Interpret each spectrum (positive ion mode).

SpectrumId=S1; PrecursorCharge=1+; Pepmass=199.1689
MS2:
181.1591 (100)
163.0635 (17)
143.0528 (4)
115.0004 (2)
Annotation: Ion formula C12H23O2+; adduct and structure open. Confidence 0.99. RT = 4335 s Collision energy 35.

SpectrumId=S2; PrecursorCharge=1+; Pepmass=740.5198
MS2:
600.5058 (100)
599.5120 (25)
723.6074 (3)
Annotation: Ion formula C41H75NO8P+; adduct and structure open. Confidence 0.92. RT = 4895 s Collision energy 35.

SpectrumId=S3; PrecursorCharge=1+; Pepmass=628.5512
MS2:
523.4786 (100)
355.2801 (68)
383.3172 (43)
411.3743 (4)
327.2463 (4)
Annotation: Ion formula C37H74NO6+; adduct and structure open. Class: Glycerolipids. Confidence 1.00. RT = 5351 s Collision energy 35.

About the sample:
Listed for the study as a whole: food metagenome, blank sample
Mass spectrometer: LTQ-FT (Thermo Fisher Scientific)
Run details: organism: food metagenome; food: Cheeses (processed)
Title: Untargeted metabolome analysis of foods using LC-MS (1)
